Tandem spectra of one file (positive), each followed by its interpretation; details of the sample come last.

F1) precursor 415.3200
81.0701 <999> <C6H9+>
93.0700 <258> <C7H9+>
95.0855 <450> <C7H11+>
107.0856 <399> <C8H11+>
109.1012 <684> <C8H13+>
119.0855 <258> <C9H11+>
121.1012 <303>
133.1012 <271> <C10H13+>
145.1012 <325> <C11H13+>
147.1168 <273> <C11H15+>
157.1013 <722> <C12H13+>
159.1169 <533> <C12H15+>
183.1169 <302> <C14H15+>
185.1326 <257> <C14H17+>
199.1480 <269> <C15H19+>
211.1482 <362> <C16H19+>
253.1946 <345> <C19H25+>
272.1278 <761>
379.3000 <889> <C27H39O+>
380.3036 <283>
397.3122 <781> <C27H41O2+>
398.3156 <256>
Interpretation: Composition C27H43O3+; not identified further. Class: Steroids and steroid derivatives. Elutes at 199 s.

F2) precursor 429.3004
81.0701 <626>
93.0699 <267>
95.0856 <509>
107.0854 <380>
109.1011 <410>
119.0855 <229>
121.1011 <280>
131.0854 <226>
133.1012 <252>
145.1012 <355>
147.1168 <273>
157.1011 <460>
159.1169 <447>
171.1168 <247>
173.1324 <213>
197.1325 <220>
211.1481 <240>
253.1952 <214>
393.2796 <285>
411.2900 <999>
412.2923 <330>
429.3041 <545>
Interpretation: Not annotated. Elutes at 201 s.

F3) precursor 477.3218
69.0702 <446> <C5H9+>
81.0701 <852> <C6H9+>
83.0857 <343> <C6H11+>
93.0699 <396> <C7H9+>
95.0856 <867> <C7H11+>
99.0805 <509> <C6H11O+>
105.0700 <352> <C8H9+>
107.0856 <860> <C8H11+>
109.1012 <999> <C8H13+>
119.0855 <471> <C9H11+>
121.1013 <629>
123.1168 <341> <C9H15+>
133.1010 <370> <C10H13+>
135.1167 <337> <C10H15+>
145.1010 <483> <C11H13+>
147.1167 <442> <C11H15+>
159.1169 <488> <C12H15+>
171.1166 <372> <C13H15+>
275.1630 <342> <C17H23O3+>
441.2608 <375>
459.3144 <363>
477.3254 <369> <precursor>
Interpretation: Composition C28H45O6+; not identified further. Elutes at 201 s.

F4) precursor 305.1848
55.0547 <23>
81.0700 <38>
83.0856 <55> <C6H11+>
122.0964 <110> <C8H12N+>
124.0757 <38>
126.0913 <93> <C7H12NO+>
134.0963 <29>
136.1120 <23>
162.0914 <337> <C10H12NO+>
163.0949 <40>
164.1070 <30>
180.1019 <999> <C10H14NO2+>
181.1054 <112>
182.1175 <270> <C10H16NO2+>
183.1209 <32>
245.1648 <140> <C15H21N2O+>
246.1680 <26>
287.1749 <150> <C17H23N2O2+>
288.1780 <29>
305.1849 <102> <precursor>
Interpretation: Formula only (level 4): ion C17H25N2O3+; adduct uncertain. Elutes at 202 s.

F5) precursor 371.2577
81.0700 <242> <C6H9+>
95.0855 <247> <C7H11+>
105.0699 <159> <C8H9+>
107.0856 <177> <C8H11+>
109.1012 <173> <C8H13+>
119.0856 <174> <C9H11+>
121.1012 <175>
131.0855 <144> <C10H11+>
133.1013 <179> <C10H13+>
145.1011 <226> <C11H13+>
147.1167 <153> <C11H15+>
157.1013 <277> <C12H13+>
159.1171 <223> <C12H15+>
171.1167 <166> <C13H15+>
183.1167 <154> <C14H15+>
197.1326 <187> <C15H17+>
211.1483 <220> <C16H19+>
229.1590 <164> <C16H21O+>
335.2375 <302> <C24H31O+>
353.2476 <999> <C24H33O2+>
354.2530 <264>
371.2559 <948> <precursor>
Interpretation: Composition C24H35O3+; not identified further. Class: Steroids and steroid derivatives. Elutes at 202 s.

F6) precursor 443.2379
81.0701 <38> <C6H9+>
93.0699 <22> <C7H9+>
95.0856 <43> <C7H11+>
107.0855 <34> <C8H11+>
109.1012 <41> <C8H13+>
119.0854 <26> <C9H11+>
121.1012 <23>
133.1012 <23> <C10H13+>
140.0683 <23>
145.1013 <23> <C11H13+>
147.1167 <21> <C11H15+>
157.1014 <23> <C12H13+>
159.1167 <25> <C12H15+>
353.2474 <72>
354.2508 <23>
371.2581 <60>
372.2612 <22>
389.2693 <51>
403.2455 <56>
425.2285 <280> <C24H34NaO5+>
426.2319 <78>
443.2401 <999> <precursor>
Interpretation: Likely formula C24H36O6 ([M+Na]+, ion C24H36NaO6+). Elutes at 202 s.

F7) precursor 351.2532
81.0689 <239> <C6H9+>
93.0687 <243>
95.0843 <264>
105.0686 <196>
107.0842 <370>
109.1011 <218> <C8H13+>
119.0855 <194> <C9H11+>
121.1011 <301>
133.1011 <335> <C10H13+>
135.1167 <274> <C10H15+>
145.1011 <250> <C11H13+>
147.1167 <480> <C11H15+>
151.1118 <223> <C10H15O+>
159.1169 <315> <C12H15+>
175.1118 <195> <C12H15O+>
279.2102 <340>
297.2205 <821> <C21H29O+>
298.2239 <208>
315.2313 <999> <C21H31O2+>
316.2348 <256>
333.2418 <653> <C21H33O3+>
351.2537 <523> <precursor>
Interpretation: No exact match. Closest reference: aphidicolin, CC1(CO)C(O)CCC2(C)C1CCC1CC3CC12CCC3(O)CO ([M+H-H2O]+ 321.2424), shifted by +30.0106 (+CH2O). That gives C21H35O4+. The scaffold is a hypothesis. Elutes at 203 s.

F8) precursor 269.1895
81.0700 <36> <C6H9+>
95.0855 <72> <C7H11+>
129.0697 <33> <C10H9+>
133.1011 <19> <C10H13+>
145.1012 <34> <C11H13+>
157.1013 <37> <C12H13+>
169.1012 <43> <C13H13+>
175.1118 <162> <C12H15O+>
176.1151 <21>
181.1010 <53> <C14H13+>
183.1168 <23> <C14H15+>
187.1117 <20> <C13H15O+>
189.1273 <76> <C13H17O+>
195.1169 <78> <C15H15+>
199.1116 <32> <C14H15O+>
209.1324 <64> <C16H17+>
213.1274 <55> <C15H17O+>
223.1484 <42> <C17H19+>
227.1433 <20> <C16H19O+>
251.1792 <212> <C19H23+>
252.1824 <44>
269.1896 <999> <precursor>
Interpretation: Composition C19H25O+; not identified further. Elutes at 203 s.

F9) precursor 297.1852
95.0855 <85> <C7H11+>
107.0855 <133> <C8H11+>
119.0855 <163> <C9H11+>
131.0855 <354> <C10H11+>
133.1011 <155> <C10H13+>
145.1011 <607> <C11H13+>
146.1043 <73>
157.1012 <132> <C12H13+>
169.1010 <90> <C13H13+>
181.1011 <73> <C14H13+>
195.1171 <152> <C15H15+>
209.1326 <126> <C16H17+>
211.1480 <154> <C16H19+>
213.1130 <78>
223.1482 <74> <C17H19+>
225.1240 <71>
251.1794 <391> <C19H23+>
252.1831 <101>
269.1540 <90> <C18H21O2+>
269.1902 <99> <C19H25O+>
282.1608 <94> <C19H22O2+•>
297.1848 <999> <precursor>
Interpretation: Composition C20H25O2+; not identified further. Elutes at 203 s.

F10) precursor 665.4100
70.0656 <29>
73.0288 <29>
89.0598 <34>
95.0857 <33>
140.0681 <31>
145.1011 <102> <C11H13+>
175.1116 <311> <C12H15O+>
180.1020 <106>
201.1272 <31>
251.1400 <52>
251.1791 <231> <C19H23+>
252.1825 <31>
253.1956 <46> <C19H25+>
269.1896 <999> <C19H25O+>
270.1929 <188>
271.2051 <75> <C19H27O+>
297.1840 <196> <C20H25O2+>
298.1877 <39>
315.1959 <363> <C20H27O3+>
316.1996 <63>
333.2068 <52> <C20H29O4+>
371.1813 <42>
Interpretation: Composition C40H57O8+; not identified further. Elutes at 204 s.

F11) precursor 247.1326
99.0440 <552> <C5H7O2+>
101.0597 <137> <C5H9O2+>
105.0699 <82> <C8H9+>
119.0855 <161> <C9H11+>
121.0648 <92> <C8H9O+>
129.0546 <81> <C6H9O3+>
133.0647 <174> <C9H9O+>
145.0648 <106> <C10H9O+>
149.0598 <126> <C9H9O2+>
159.1169 <249> <C12H15+>
169.1012 <117> <C13H13+>
173.0960 <84> <C12H13O+>
173.1324 <104> <C13H17+>
183.1169 <119> <C14H15+>
185.0961 <236> <C13H13O+>
187.1117 <606> <C13H15O+>
188.1149 <87>
201.1272 <436> <C14H17O+>
211.1118 <134> <C15H15O+>
229.1223 <999> <C15H17O2+>
230.1256 <171>
247.1327 <754> <precursor>
Interpretation: Composition C15H19O3+; not identified further. Elutes at 204 s.

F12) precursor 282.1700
81.0700 <23>
95.0854 <23>
99.0440 <158> <C5H7O2+>
119.0855 <41> <C9H11+>
121.0647 <26>
131.0854 <28>
133.0647 <23>
159.1168 <24>
169.1012 <22>
185.0962 <22>
187.1116 <80> <C13H15O+>
189.0909 <23>
201.1273 <59> <C14H17O+>
229.1222 <243> <C15H17O2+>
230.1254 <42>
237.1650 <46>
247.1326 <999> <C15H19O3+>
248.1360 <181>
Interpretation: Likely formula C15H20O4 ([M+NH4]+, ion C15H24NO4+). Elutes at 205 s.

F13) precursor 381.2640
81.0700 <179> <C6H9+>
105.0698 <100> <C8H9+>
107.0855 <128> <C8H11+>
121.1012 <130>
133.1011 <114> <C10H13+>
145.1011 <145> <C11H13+>
147.1167 <170> <C11H15+>
157.1011 <106> <C12H13+>
159.1169 <287> <C12H15+>
161.1325 <173> <C12H17+>
171.1169 <104> <C13H15+>
173.1325 <160> <C13H17+>
185.1324 <109> <C14H17+>
253.1948 <632>
254.1991 <189>
271.2049 <128>
281.2257 <157> <C21H29+>
299.2363 <116>
309.2202 <132>
327.2314 <999> <C22H31O2+>
328.2347 <287>
345.2423 <148> <C22H33O3+>
Interpretation: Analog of Muricholic acid (CC(CCC(=O)O)C1CCC2C3C(O)C(O)C4CC(O)CCC4(C)C3CCC12C); mass difference -28.0313, -C2H4. That gives C22H36O5 ([M+H]+). The formula is firmer than the structure. Elutes at 205 s.

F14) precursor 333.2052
81.0700 <138> <C6H9+>
95.0855 <226> <C7H11+>
107.0855 <125> <C8H11+>
109.1012 <137> <C8H13+>
119.0855 <150> <C9H11+>
121.1011 <119>
133.1010 <120> <C10H13+>
145.1011 <189> <C11H13+>
147.1167 <142> <C11H15+>
175.1117 <243> <C12H15O+>
209.1326 <173>
251.1796 <260> <C19H23+>
268.1773 <261>
269.1896 <799> <C19H25O+>
270.1930 <184>
286.1878 <111>
287.1999 <223> <C19H27O2+>
297.1844 <156> <C20H25O2+>
297.2205 <108>
314.1754 <135>
315.1952 <278> <C20H27O3+>
333.2062 <999> <precursor>
Interpretation: Likely formula C20H28O4 ([M+H]+, ion C20H29O4+). Elutes at 205 s.

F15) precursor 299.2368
81.0700 <239> <C6H9+>
93.0699 <149> <C7H9+>
95.0855 <292> <C7H11+>
107.0855 <167> <C8H11+>
109.1011 <178> <C8H13+>
121.1011 <240>
131.0855 <149> <C10H11+>
133.1011 <167> <C10H13+>
135.1166 <190> <C10H15+>
145.1011 <218> <C11H13+>
147.1167 <203> <C11H15+>
159.0804 <193> <C11H11O+>
159.1168 <192> <C12H15+>
161.1325 <162> <C12H17+>
173.1324 <133> <C13H17+>
185.1325 <172> <C14H17+>
211.1480 <219> <C16H19+>
253.1584 <504>
253.1946 <144> <C19H25+>
281.2257 <748> <C21H29+>
282.2295 <186>
299.2363 <999> <precursor>
Interpretation: Composition C21H31O+; not identified further. Class: Steroids and steroid derivatives. Elutes at 206 s.
Structure candidates for C21H32O2 [M+H-H2O]+, most likely first: 5beta-pregnan-3,20-dione, CC(=O)C1CCC2C3CCC4CC(=O)CCC4(C)C3CCC12C: 29%; C=C1CCC2C3CCC4CC(C)(O)CCC4(C=O)C3CCC12C: 4%; something else: 67%

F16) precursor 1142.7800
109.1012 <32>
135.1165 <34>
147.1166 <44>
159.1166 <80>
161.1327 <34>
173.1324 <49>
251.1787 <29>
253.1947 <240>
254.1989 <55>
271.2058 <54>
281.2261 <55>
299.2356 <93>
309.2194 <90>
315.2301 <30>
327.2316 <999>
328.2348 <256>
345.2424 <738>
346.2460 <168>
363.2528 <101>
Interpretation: No confident match or formula. Elutes at 207 s.

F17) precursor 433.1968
81.0701 <98> <C6H9+>
95.0855 <122> <C7H11+>
101.0233 <196> <C4H5O3+>
109.1012 <139> <C8H13+>
124.0757 <108> <C7H10NO+>
138.0913 <150> <C8H12NO+>
148.0755 <125> <C9H10NO+>
166.0863 <667> <C9H12NO2+>
202.0861 <114> <C12H12NO2+>
206.0811 <213> <C11H12NO3+>
220.0970 <195> <C12H14NO3+>
248.0916 <247> <C13H14NO4+>
266.1020 <999> <C13H16NO5+>
267.1054 <153>
276.0862 <100> <C14H14NO5+>
290.1017 <185> <C15H16NO5+>
294.0966 <632> <C14H16NO6+>
295.1000 <100>
388.1754 <108> <C21H26NO6+>
415.1867 <108> <C22H27N2O6+>
416.1695 <102> <C22H26NO7+>
433.1959 <344> <precursor>
Interpretation: Composition C22H29N2O7+; not identified further. Elutes at 208 s.

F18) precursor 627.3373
70.0654 <132> <C4H8N+>
86.0965 <164> <C5H12N+>
126.0913 <85> <C7H12NO+>
136.0755 <76> <C8H10NO+>
150.0914 <96> <C9H12NO+>
166.0862 <89> <C9H12NO2+>
168.1019 <87> <C9H14NO2+>
180.1018 <221> <C10H14NO2+>
289.1537 <68> <C16H21N2O3+>
299.1382 <58> <C17H19N2O3+>
301.1539 <79> <C17H21N2O3+>
303.1691 <110> <C17H23N2O3+>
359.1601 <131> <C19H23N2O5+>
377.1707 <999> <C19H25N2O6+>
378.1740 <197>
466.2335 <172> <C26H32N3O5+>
467.2363 <56>
484.2437 <138> <C26H34N3O6+>
502.2545 <449> <C26H36N3O7+>
503.2573 <144>
591.3178 <61> <C33H43N4O6+>
627.3393 <70> <precursor>
Interpretation: Likely formula C33H46N4O8 ([M+H]+, ion C33H47N4O8+). Class: Tetrapyrroles and derivatives. Elutes at 208 s.

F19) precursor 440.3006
81.0701 <275> <C6H9+>
93.0699 <204> <C7H9+>
95.0855 <329> <C7H11+>
107.0854 <229> <C8H11+>
109.1012 <224> <C8H13+>
119.0855 <211> <C9H11+>
121.1012 <206>
133.1010 <207> <C10H13+>
157.1013 <186> <C12H13+>
159.1170 <211> <C12H15+>
209.1329 <317> <C16H17+>
227.1433 <185> <C16H19O+>
315.2103 <205>
333.2209 <520>
351.2318 <999> <C24H31O2+>
352.2352 <266>
369.2423 <741> <C24H33O3+>
370.2458 <216>
387.2529 <884> <C24H35O4+>
388.2561 <220>
405.2642 <429> <C24H37O5+>
409.2432 <202>
Interpretation: Composition C24H42NO6+; not identified further. Class: Steroids and steroid derivatives. Elutes at 208 s.

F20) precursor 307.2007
55.0547 <20>
83.0856 <44> <C6H11+>
122.0963 <322> <C8H12N+>
123.0997 <25>
126.0912 <75> <C7H12NO+>
164.1070 <100> <C10H14NO+>
182.1175 <999> <C10H16NO2+>
183.1209 <115>
247.1803 <188> <C15H23N2O+>
248.1836 <34>
289.1904 <21>
307.2008 <118> <precursor>
Interpretation: Best ion formula, uncertain: C17H27N2O3+. Elutes at 210 s.

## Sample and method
Species: Rattus norvegicus
Instrument: Q Exactive
Material: feces
Dataset: ONR RatStudy
